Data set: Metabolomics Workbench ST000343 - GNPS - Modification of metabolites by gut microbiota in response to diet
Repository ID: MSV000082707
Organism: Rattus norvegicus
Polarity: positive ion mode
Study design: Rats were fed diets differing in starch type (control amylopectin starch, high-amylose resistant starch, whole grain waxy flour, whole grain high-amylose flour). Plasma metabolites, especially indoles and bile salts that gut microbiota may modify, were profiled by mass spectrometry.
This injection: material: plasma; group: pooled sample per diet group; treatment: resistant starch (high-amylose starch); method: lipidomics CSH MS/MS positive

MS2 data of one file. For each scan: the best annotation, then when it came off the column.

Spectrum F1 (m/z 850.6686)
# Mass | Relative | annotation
184.0717 | 1000 | C9H12O4+•
429.8813 | 119 | 
157.9925 | 74 | 
184.1450 | 61 | 
170.1183 | 59 | 
774.4800 | 57 | 
395.8932 | 55 | 
44.9882 | 54 | 
148.8271 | 53 | 
184.1990 | 53 | 
86.0011 | 53 | 
658.3328 | 50 | 
567.7989 | 50 | 
534.1499 | 49 | 
627.9078 | 48 | 
648.2018 | 47 | 
604.2961 | 47 | 
301.1068 | 46 | 
403.3451 | 46 | 
751.8845 | 46 | 
372.9546 | 46 | 
478.6792 | 46 | 
107.9003 | 46 | 
224.0013 | 46 | 
289.1975 | 46 | 
451.9312 | 46 | 
741.5618 | 45 | 
816.8419 | 44 | 
Interpretation: ether phosphatidylcholine; PC O-42:5; C50H92NO7P; [M+H]+. Sum composition; the individual chains are not resolved. RT 399 s.

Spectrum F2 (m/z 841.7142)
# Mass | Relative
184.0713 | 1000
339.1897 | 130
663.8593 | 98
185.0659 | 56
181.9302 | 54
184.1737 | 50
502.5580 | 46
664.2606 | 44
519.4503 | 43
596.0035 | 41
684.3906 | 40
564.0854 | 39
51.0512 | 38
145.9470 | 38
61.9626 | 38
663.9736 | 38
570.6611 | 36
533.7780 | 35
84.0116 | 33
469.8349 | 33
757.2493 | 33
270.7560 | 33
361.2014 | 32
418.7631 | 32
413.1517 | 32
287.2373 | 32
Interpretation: Lipid: SM 44:2;O2 (C49H97N2O6P, [M+H]+). Only the total of carbons and double bonds is known. RT 445 s.

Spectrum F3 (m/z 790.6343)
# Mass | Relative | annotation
184.0736 | 1000 | C5H15NO4P+
790.6415 | 160 | 
185.0760 | 109 | 
104.1182 | 65 | 
184.1494 | 62 | 
326.0856 | 44 | 
Interpretation: Lipid: PC 36:0 (C44H88NO8P, [M+H]+). RT 405 s.

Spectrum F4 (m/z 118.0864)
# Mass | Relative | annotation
58.0656 | 1000 | C3H8N+ (loss of C2H4O2)
67.0268 | 154 | 
109.0189 | 128 | 
106.9478 | 103 | 
79.1105 | 100 | 
100.8885 | 96 | 
70.0076 | 94 | 
85.0938 | 94 | 
Interpretation: Ion formula C5H12NO2+; adduct and structure open. RT 445 s.

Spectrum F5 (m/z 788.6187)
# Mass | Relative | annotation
184.0715 | 1000 | C9H12O4+•
186.0747 | 87 | C8H12NO4+
184.1440 | 41 | 
431.1380 | 34 | 
189.7972 | 33 | 
184.1902 | 31 | 
186.1148 | 30 | 
Interpretation: Lipid: PC 36:1 (C44H86NO8P, [M+H]+). RT 383 s.
